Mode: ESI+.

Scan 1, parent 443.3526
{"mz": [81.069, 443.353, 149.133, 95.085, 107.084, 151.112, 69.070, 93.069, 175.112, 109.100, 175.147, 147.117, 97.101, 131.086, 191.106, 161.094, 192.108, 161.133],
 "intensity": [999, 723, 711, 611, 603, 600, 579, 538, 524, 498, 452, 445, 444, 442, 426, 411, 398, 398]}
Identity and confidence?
C29H47O3+; most likely C29H46O3 as [M+H]+. No structure assigned. It comes off at 497 s.
Fragment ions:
- 69.070 C5H9+
- 81.069 C6H9+
- 93.069 C7H9+
- 95.085 C7H11+
- 97.101 C7H13+
- 131.086 C10H11+
- 147.117 C11H15+
- 149.133 C11H17+
- 151.112 C10H15O+
- 161.133 C12H17+
- 175.112 C12H15O+
- 175.147 C13H19+
- 191.106 C12H15O2+
- 443.353 C29H47O3+ (precursor)

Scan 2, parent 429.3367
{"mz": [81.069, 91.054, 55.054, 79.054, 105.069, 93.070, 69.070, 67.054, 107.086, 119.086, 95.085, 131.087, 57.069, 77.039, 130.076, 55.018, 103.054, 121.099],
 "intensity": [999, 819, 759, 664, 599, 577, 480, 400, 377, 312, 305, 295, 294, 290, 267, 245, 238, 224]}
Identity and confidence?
C28H45O3+; most likely C28H44O3 as [M+H]+. No structure assigned. It comes off at 457 s.
Candidates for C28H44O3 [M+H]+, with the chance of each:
- Ergosterol peroxide, CC(C)C(C)C=CC(C)C1CCC2C1(C)CCC1C23C=CC2(CC(O)CCC12C)OO3: 0.29
- CC(C)CCCC(C)C1CCC2C3CC(=O)C4=CC5OCOC5CC4(C)C3CCC12C: 0.06
- CC(=O)OC1CCC2=C(C1)C(=O)CC1C2CCC2(C)C(C(C)CCCC(C)C)CCC12: 0.06
- none of these: 0.59
Fragment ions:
- 55.018 C3H3O+
- 55.054 C4H7+
- 57.069 C4H9+
- 67.054 C5H7+
- 69.070 C5H9+
- 77.039 C6H5+
- 79.054 C6H7+
- 81.069 C6H9+
- 91.054 C7H7+
- 93.070 C7H9+
- 95.085 C7H11+
- 103.054 C8H7+
- 107.086 C8H11+
- 119.086 C9H11+

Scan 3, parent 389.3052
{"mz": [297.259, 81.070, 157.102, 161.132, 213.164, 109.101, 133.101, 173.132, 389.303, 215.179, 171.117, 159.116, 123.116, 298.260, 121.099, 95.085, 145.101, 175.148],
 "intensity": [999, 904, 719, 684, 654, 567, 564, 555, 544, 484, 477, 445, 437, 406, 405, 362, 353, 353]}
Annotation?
The ion is C25H41O3+. It comes off at 353 s.
Fragment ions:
- 81.070 C6H9+
- 95.085 C7H11+
- 109.101 C8H13+
- 133.101 C10H13+
- 145.101 C11H13+
- 157.102 C12H13+
- 159.116 C12H15+
- 161.132 C12H17+
- 171.117 C13H15+
- 173.132 C13H17+
- 175.148 C13H19+
- 213.164 C16H21+
- 215.179 C16H23+
- 297.259 C22H33+ (C3H8O3 lost)
- 389.303 C25H41O3+ (precursor)

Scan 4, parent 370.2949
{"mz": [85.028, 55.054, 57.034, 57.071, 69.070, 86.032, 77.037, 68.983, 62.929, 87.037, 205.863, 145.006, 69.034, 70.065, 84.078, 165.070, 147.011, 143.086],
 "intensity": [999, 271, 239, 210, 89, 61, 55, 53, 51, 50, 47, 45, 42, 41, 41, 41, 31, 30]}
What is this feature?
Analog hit: CAR 12:0 | [M+H]+ | delta +26.0157 | +C2H2. 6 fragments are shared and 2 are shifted. Likely C21H39NO4, observed as [M+H]+. The link is tentative. It comes off at 57 s.
Fragment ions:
- 55.054 C4H7+
- 57.034 C3H5O+
- 57.071 C4H9+
- 69.070 C5H9+
- 85.028 C4H5O2+

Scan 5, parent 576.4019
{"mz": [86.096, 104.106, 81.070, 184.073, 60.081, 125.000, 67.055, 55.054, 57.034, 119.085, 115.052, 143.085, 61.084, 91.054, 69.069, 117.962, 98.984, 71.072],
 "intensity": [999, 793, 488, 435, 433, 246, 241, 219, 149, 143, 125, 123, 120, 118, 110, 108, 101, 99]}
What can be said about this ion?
Lipid: LPC 22:2 (C30H58NO7P, [M+H]+). It comes off at 311 s.
Fragment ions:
- 55.054 C4H7+
- 57.034 C3H5O+
- 60.081 C3H10N+
- 67.055 C5H7+
- 69.069 C5H9+
- 81.070 C6H9+
- 86.096 C5H12N+
- 91.054 C7H7+
- 98.984 H4O4P+
- 104.106 C5H14NO+
- 119.085 C9H11+
- 125.000 C2H6O4P+
- 143.085 C11H11+
- 184.073 C5H15NO4P+

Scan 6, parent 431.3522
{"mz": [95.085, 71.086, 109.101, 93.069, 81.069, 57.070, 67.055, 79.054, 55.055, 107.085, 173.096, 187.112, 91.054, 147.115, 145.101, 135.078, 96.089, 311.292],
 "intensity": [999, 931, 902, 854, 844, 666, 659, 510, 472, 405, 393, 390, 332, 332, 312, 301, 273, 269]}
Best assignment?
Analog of Ergosterol peroxide (CC(C)C(C)C=CC(C)C1CCC2C1(C)CCC1C23C=CC2(CC(O)CCC12C)OO3); mass difference +2.0157, +H2. (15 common, 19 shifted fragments) Likely C28H46O3, observed as [M+H]+. Likely change: two more hydrogens (a reduced form). The link is tentative. It comes off at 514 s.
Fragment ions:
- 55.055 C4H7+
- 57.070 C4H9+
- 67.055 C5H7+
- 71.086 C5H11+
- 79.054 C6H7+
- 91.054 C7H7+
- 93.069 C7H9+
- 95.085 C7H11+
- 107.085 C8H11+
- 109.101 C8H13+
- 145.101 C11H13+
- 173.096 C12H13O+
- 187.112 C13H15O+

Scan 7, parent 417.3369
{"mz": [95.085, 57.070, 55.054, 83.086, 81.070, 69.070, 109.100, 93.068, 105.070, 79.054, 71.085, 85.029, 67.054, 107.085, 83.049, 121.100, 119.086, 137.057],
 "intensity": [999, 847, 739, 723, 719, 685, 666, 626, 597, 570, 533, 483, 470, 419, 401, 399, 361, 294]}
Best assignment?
The ion is C27H45O3+. It comes off at 488 s.
Candidates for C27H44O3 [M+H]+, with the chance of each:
- CC(C)CCCC(C)C1CCC2C3C(=O)C=C4CC(O)CC(O)C4(C)C3CCC12C: 0.04
- C=C1CCC(O)C(O)C1=CC=C1CCCC2(C)C1CCC2C(C)CCCC(C)(C)O: 0.04
- Secalciferol, C=C1CCC(O)CC1=CC=C1CCCC2(C)C1CCC2C(C)CCC(O)C(C)(C)O: 0.03
- none of these: 0.89
Fragment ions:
- 55.054 C4H7+
- 57.070 C4H9+
- 67.054 C5H7+
- 69.070 C5H9+
- 71.085 C5H11+
- 79.054 C6H7+
- 81.070 C6H9+
- 83.049 C5H7O+
- 83.086 C6H11+
- 95.085 C7H11+
- 105.070 C8H9+
- 107.085 C8H11+
- 119.086 C9H11+
- 121.100 C9H13+

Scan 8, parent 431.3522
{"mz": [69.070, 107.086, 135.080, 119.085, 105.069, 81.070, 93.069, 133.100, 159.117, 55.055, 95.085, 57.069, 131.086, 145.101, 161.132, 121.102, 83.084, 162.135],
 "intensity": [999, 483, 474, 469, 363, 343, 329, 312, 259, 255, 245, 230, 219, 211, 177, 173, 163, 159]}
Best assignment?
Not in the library, but it fragments like Ergosterol peroxide (CC(C)C(C)C=CC(C)C1CCC2C1(C)CCC1C23C=CC2(CC(O)CCC12C)OO3) offset by +2.0157 = +H2. 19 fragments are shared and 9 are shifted. Likely C28H46O3, observed as [M+H]+. The link is tentative. It comes off at 337 s.
Fragment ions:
- 55.055 C4H7+
- 57.069 C4H9+
- 69.070 C5H9+
- 81.070 C6H9+
- 93.069 C7H9+
- 95.085 C7H11+
- 105.069 C8H9+
- 107.086 C8H11+
- 119.085 C9H11+
- 121.102 C9H13+
- 131.086 C10H11+
- 133.100 C10H13+
- 135.080 C9H11O+
- 145.101 C11H13+
- 159.117 C12H15+
- 161.132 C12H17+

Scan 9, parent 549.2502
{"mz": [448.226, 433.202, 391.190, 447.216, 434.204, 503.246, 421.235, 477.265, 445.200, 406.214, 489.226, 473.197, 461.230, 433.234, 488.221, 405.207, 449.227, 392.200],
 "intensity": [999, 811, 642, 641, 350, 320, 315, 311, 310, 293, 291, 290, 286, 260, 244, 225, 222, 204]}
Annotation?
C33H33N4O4+; most likely C33H32N4O4 as [M+H]+. No structure assigned. It comes off at 448 s.
Candidates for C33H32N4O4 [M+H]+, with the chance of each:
- C=Cc1c(C)c2cc3nc4c5c6[nH]c(cc7nc(cc1[nH]2)C(C)=C7CC)c(C)c6C(=O)OC5(O)C(=O)CCC4C3C: 0.15
- none of these: 0.85
Fragment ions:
- 392.200 C28H26NO+
- 433.202 C28H25N4O+
- 445.200 C29H25N4O+
- 448.226 C31H30NO2+
- 473.197 C30H25N4O2+ (C3H8O2 lost)
- 477.265 C31H33N4O+ (C2O3 lost)
- 489.226 C31H29N4O2+ (C2H4O2 lost)
- 503.246 C32H31N4O2+ (CH2O2 lost)

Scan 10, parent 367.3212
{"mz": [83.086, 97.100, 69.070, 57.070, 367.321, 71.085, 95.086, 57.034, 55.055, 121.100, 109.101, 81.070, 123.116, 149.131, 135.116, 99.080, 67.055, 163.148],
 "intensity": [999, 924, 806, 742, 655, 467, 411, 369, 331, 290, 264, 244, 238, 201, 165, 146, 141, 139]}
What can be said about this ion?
Lipid MG 20:1 (C23H44O4, [M+H-H2O]+); chains and positions are not fixed. It comes off at 256 s.
Fragment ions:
- 55.055 C4H7+
- 57.034 C3H5O+
- 57.070 C4H9+
- 69.070 C5H9+
- 71.085 C5H11+
- 81.070 C6H9+
- 83.086 C6H11+
- 95.086 C7H11+
- 97.100 C7H13+
- 99.080 C6H11O+
- 109.101 C8H13+
- 121.100 C9H13+
- 123.116 C9H15+
- 163.148 C12H19+
- 367.321 C23H43O3+ (precursor)

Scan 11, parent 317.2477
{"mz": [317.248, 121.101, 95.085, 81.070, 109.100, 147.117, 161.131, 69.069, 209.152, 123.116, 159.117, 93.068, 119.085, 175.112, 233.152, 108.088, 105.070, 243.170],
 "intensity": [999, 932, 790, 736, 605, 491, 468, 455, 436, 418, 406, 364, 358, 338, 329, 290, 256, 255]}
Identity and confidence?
The ion is C21H33O2+. It comes off at 376 s.
Candidates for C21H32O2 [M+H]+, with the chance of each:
- Cyclopregnol, CC(=O)C1CCC2C3CC(O)C45CC4CCC5(C)C3CCC12C: 0.06
- 3beta-hydroxypregn-4-ene-20-one, CC(=O)C1CCC2C3CCC4=CC(O)CCC4(C)C3CCC12C: 0.04
- pregnenolone, CC(=O)C1CCC2C3CC=C4CC(O)CCC4(C)C3CCC12C: 0.04
- none of these: 0.86
Fragment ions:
- 69.069 C5H9+
- 81.070 C6H9+
- 95.085 C7H11+
- 105.070 C8H9+
- 119.085 C9H11+
- 121.101 C9H13+
- 123.116 C9H15+
- 147.117 C11H15+
- 159.117 C12H15+
- 175.112 C12H15O+
- 233.152 C15H21O2+ (C6H12 lost)
- 317.248 C21H33O2+ (precursor)

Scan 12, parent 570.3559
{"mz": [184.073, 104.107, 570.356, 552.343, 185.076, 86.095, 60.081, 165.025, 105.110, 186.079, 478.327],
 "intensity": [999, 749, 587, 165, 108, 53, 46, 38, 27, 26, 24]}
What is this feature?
LPC 22:5, C30H52NO7P, [M+H]+; lysophosphatidylcholine by its class-specific fragments. Double-bond position and branching are not determined. It comes off at 144 s.
Fragment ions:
- 60.081 C3H10N+
- 86.095 C5H12N+
- 104.107 C5H14NO+
- 184.073 C5H15NO4P+
- 552.343 C30H51NO6P+ (H2O lost)
- 570.356 C30H53NO7P+ (precursor)

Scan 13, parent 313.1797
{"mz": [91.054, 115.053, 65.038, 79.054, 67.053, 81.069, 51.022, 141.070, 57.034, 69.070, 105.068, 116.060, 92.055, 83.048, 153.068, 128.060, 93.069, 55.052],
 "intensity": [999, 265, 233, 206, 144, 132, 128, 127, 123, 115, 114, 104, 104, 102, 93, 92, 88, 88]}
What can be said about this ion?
The ion is C20H25O3+. It comes off at 507 s.
Candidates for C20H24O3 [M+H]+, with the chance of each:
- trenbolone acetate, CC(=O)OC1CCC2C3CCC4=CC(=O)CCC4=C3C=CC12C: 0.24
- none of these: 0.76
Fragment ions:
- 51.022 C4H3+
- 57.034 C3H5O+
- 65.038 C5H5+
- 69.070 C5H9+
- 79.054 C6H7+
- 81.069 C6H9+
- 91.054 C7H7+
- 141.070 C11H9+

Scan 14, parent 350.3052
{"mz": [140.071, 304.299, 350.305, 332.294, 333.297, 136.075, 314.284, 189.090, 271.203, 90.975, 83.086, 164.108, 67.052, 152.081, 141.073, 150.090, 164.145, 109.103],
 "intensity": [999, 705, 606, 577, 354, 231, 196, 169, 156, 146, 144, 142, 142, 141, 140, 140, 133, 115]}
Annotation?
The ion is C22H40NO2+. It comes off at 306 s.
Fragment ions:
- 83.086 C6H11+
- 140.071 C7H10NO2+
- 304.299 C21H38N+ (CH2O2 lost)
- 314.284 C22H36N+ (2 H2O lost)
- 332.294 C22H38NO+ (H2O lost)
- 350.305 C22H40NO2+ (precursor)

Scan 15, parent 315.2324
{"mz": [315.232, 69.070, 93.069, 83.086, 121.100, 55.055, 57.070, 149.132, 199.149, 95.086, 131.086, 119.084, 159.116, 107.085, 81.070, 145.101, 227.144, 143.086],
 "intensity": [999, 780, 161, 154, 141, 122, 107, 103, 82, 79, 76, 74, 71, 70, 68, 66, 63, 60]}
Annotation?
The ion is C21H31O2+. It comes off at 446 s.
Fragment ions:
- 55.055 C4H7+
- 57.070 C4H9+
- 69.070 C5H9+
- 81.070 C6H9+
- 83.086 C6H11+
- 93.069 C7H9+
- 95.086 C7H11+
- 107.085 C8H11+
- 131.086 C10H11+
- 143.086 C11H11+
- 145.101 C11H13+
- 149.132 C11H17+
- 159.116 C12H15+
- 199.149 C15H19+
- 227.144 C16H19O+ (C5H12O lost)
- 315.232 C21H31O2+ (precursor)

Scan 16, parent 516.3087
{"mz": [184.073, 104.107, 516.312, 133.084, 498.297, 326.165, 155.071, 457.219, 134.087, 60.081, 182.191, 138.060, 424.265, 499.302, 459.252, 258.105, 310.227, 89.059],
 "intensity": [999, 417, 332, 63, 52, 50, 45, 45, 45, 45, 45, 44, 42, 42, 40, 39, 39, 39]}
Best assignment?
Lipid: LPC 18:4 (C26H46NO7P, [M+H]+). It comes off at 57 s.
Fragment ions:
- 60.081 C3H10N+
- 104.107 C5H14NO+
- 155.071 C8H11O3+
- 182.191 C12H24N+
- 184.073 C5H15NO4P+
- 498.297 C26H45NO6P+ (H2O lost)
- 516.312 C26H47NO7P+ (precursor)

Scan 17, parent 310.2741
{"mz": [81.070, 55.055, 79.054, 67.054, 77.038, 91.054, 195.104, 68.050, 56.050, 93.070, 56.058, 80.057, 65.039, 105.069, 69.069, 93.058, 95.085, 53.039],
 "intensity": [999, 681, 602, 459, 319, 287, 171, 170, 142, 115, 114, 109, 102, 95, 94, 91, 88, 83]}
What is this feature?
The ion is C19H36NO2+. It comes off at 56 s.
Fragment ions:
- 53.039 C4H5+
- 55.055 C4H7+
- 56.050 C3H6N+
- 65.039 C5H5+
- 67.054 C5H7+
- 68.050 C4H6N+
- 69.069 C5H9+
- 77.038 C6H5+
- 79.054 C6H7+
- 81.070 C6H9+
- 91.054 C7H7+
- 93.070 C7H9+
- 95.085 C7H11+
- 105.069 C8H9+

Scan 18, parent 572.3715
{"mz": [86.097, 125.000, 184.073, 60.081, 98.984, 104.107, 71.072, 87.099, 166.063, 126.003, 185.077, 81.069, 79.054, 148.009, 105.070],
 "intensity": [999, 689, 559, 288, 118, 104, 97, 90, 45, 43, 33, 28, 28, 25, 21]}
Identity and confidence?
Level 3: LPC 22:4 | C30H54NO7P | [M+H]+. The chain is known only by its carbons and double bonds. It comes off at 190 s.
Fragment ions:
- 60.081 C3H10N+
- 86.097 C5H12N+
- 98.984 H4O4P+
- 104.107 C5H14NO+
- 125.000 C2H6O4P+
- 166.063 C5H13NO3P+
- 184.073 C5H15NO4P+

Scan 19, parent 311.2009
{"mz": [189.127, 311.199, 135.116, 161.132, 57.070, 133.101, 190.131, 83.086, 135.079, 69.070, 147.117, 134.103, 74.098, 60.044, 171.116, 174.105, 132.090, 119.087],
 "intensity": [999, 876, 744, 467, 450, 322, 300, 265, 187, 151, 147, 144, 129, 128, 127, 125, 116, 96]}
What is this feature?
C21H27O2+; most likely C21H26O2 as [M+H]+. No structure assigned. It comes off at 418 s.
Fragment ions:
- 57.070 C4H9+
- 69.070 C5H9+
- 83.086 C6H11+
- 133.101 C10H13+
- 135.116 C10H15+
- 147.117 C11H15+
- 161.132 C12H17+
- 171.116 C13H15+
- 189.127 C13H17O+
- 311.199 C21H27O2+ (precursor)

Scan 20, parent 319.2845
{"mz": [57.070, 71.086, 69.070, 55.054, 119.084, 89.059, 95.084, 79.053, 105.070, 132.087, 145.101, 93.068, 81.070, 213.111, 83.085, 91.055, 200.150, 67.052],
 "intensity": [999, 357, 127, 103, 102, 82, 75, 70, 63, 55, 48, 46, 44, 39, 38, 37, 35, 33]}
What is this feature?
C18H39O4+; most likely C18H38O4 as [M+H]+. No structure assigned. It comes off at 293 s.
Candidates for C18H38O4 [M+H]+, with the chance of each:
- Triethylene Glycol Monododecyl Ether, CCCCCCCCCCCCOCCOCCOCCO: 0.21
- none of these: 0.79
Fragment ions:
- 55.054 C4H7+
- 57.070 C4H9+
- 69.070 C5H9+
- 71.086 C5H11+
- 79.053 C6H7+
- 81.070 C6H9+
- 105.070 C8H9+

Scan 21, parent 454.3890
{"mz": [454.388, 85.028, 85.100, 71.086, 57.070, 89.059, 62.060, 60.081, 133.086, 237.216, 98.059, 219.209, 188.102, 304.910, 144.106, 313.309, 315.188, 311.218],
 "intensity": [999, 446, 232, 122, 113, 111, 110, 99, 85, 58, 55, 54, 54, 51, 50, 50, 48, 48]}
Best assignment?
The ion is C27H52NO4+. It comes off at 259 s.
Fragment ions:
- 57.070 C4H9+
- 60.081 C3H10N+
- 62.060 C2H8NO+
- 71.086 C5H11+
- 85.028 C4H5O2+
- 85.100 C6H13+
- 313.309 C20H41O2+
- 454.388 C27H52NO4+ (precursor)

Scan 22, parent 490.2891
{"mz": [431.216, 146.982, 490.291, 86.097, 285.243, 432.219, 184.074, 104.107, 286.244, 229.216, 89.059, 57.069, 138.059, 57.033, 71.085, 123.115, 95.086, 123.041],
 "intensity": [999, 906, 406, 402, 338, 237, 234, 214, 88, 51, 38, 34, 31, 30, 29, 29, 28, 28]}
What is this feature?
Tentative: LPC 14:0 (C22H46NO7P, [M+Na]+). Branching and the place of the chain on the backbone are not determined. It comes off at 58 s.
Fragment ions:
- 57.069 C4H9+
- 71.085 C5H11+
- 86.097 C5H12N+
- 95.086 C7H11+
- 104.107 C5H14NO+
- 146.982 C2H5NaO4P+
- 285.243 C17H33O3+
- 431.216 C19H37NaO7P+ (C3H9N lost)
- 490.291 C22H46NNaO7P+ (precursor)

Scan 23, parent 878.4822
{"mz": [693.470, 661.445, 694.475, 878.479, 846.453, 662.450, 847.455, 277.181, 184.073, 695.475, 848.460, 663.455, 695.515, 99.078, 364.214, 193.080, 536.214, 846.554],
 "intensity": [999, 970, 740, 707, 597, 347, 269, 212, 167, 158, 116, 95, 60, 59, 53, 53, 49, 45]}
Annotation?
Unassigned. It comes off at 410 s.

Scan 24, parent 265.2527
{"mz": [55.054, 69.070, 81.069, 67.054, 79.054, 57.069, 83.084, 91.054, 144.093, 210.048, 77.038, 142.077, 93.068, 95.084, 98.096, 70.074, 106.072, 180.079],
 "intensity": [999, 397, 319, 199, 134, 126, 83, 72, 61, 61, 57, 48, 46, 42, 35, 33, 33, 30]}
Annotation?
The ion is C18H33O+. It comes off at 453 s.
Fragment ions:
- 55.054 C4H7+
- 57.069 C4H9+
- 67.054 C5H7+
- 69.070 C5H9+
- 77.038 C6H5+
- 79.054 C6H7+
- 81.069 C6H9+
- 91.054 C7H7+

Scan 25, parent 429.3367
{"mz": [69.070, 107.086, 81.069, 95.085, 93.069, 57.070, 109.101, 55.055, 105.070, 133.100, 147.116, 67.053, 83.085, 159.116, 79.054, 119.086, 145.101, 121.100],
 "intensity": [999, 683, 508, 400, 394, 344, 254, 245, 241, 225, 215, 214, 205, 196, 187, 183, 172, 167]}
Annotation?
Level 2: Ergosterol peroxide | C28H44O3 | [M+H]+ | CC(C)C(C)C=CC(C)C1CCC2C1(C)CCC1C23C=CC2(CC(O)CCC12C)OO3. It comes off at 485 s.
Fragment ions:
- 55.055 C4H7+
- 57.070 C4H9+
- 67.053 C5H7+
- 69.070 C5H9+
- 79.054 C6H7+
- 81.069 C6H9+
- 83.085 C6H11+
- 93.069 C7H9+
- 95.085 C7H11+
- 105.070 C8H9+
- 107.086 C8H11+
- 109.101 C8H13+
- 119.086 C9H11+
- 121.100 C9H13+
- 145.101 C11H13+
- 147.116 C11H15+
- 159.116 C12H15+

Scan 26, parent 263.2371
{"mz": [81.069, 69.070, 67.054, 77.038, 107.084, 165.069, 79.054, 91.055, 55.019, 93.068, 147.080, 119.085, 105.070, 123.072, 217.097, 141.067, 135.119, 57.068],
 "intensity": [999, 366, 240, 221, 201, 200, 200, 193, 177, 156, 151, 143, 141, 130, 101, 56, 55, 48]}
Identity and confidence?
The ion is C18H31O+. It comes off at 402 s.
Fragment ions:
- 55.019 C3H3O+
- 67.054 C5H7+
- 69.070 C5H9+
- 77.038 C6H5+
- 79.054 C6H7+
- 81.069 C6H9+
- 91.055 C7H7+
- 105.070 C8H9+
- 119.085 C9H11+

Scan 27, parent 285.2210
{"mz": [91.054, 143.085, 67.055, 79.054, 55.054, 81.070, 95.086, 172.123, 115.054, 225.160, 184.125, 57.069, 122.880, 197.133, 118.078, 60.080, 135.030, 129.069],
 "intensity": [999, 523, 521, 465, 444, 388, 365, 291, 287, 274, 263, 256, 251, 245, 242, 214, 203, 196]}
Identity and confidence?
The ion is C20H29O+. It comes off at 346 s.
Fragment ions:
- 55.054 C4H7+
- 57.069 C4H9+
- 67.055 C5H7+
- 79.054 C6H7+
- 81.070 C6H9+
- 91.054 C7H7+
- 95.086 C7H11+
- 115.054 C9H7+
- 118.078 C9H10+•
- 129.069 C10H9+
- 143.085 C11H11+
- 184.125 C14H16+•
- 197.133 C15H17+ (C5H12O lost)

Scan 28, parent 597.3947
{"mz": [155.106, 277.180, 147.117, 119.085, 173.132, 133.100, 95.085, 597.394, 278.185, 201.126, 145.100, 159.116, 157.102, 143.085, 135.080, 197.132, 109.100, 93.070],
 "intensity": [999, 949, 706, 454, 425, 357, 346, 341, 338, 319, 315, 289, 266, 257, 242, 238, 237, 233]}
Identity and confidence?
The ion is C40H53O4+. It comes off at 478 s.
Fragment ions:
- 93.070 C7H9+
- 95.085 C7H11+
- 109.100 C8H13+
- 119.085 C9H11+
- 135.080 C9H11O+
- 143.085 C11H11+
- 145.100 C11H13+
- 147.117 C11H15+
- 155.106 C9H15O2+
- 157.102 C12H13+
- 159.116 C12H15+
- 173.132 C13H17+
- 197.132 C15H17+
- 277.180 C17H25O3+
- 597.394 C40H53O4+ (precursor)

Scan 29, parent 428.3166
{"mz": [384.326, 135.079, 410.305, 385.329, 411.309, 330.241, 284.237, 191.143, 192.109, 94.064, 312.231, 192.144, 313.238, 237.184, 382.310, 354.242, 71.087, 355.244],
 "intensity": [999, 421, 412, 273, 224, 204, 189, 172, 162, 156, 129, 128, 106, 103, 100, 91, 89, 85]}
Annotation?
The ion is C27H42NO3+. It comes off at 481 s.
Fragment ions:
- 94.064 C6H8N+
- 135.079 C9H11O+
- 191.143 C13H19O+
- 237.184 C15H25O2+
- 284.237 C20H30N+
- 312.231 C21H30NO+
- 330.241 C21H32NO2+ (C6H10O lost)
- 354.242 C23H32NO2+ (C4H10O lost)
- 382.310 C26H40NO+ (CH2O2 lost)
- 384.326 C26H42NO+ (CO2 lost)
- 410.305 C27H40NO2+ (H2O lost)

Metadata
Sample origin: Tunicata
MS platform: 6545 Q-TOF LC/MS
Preparation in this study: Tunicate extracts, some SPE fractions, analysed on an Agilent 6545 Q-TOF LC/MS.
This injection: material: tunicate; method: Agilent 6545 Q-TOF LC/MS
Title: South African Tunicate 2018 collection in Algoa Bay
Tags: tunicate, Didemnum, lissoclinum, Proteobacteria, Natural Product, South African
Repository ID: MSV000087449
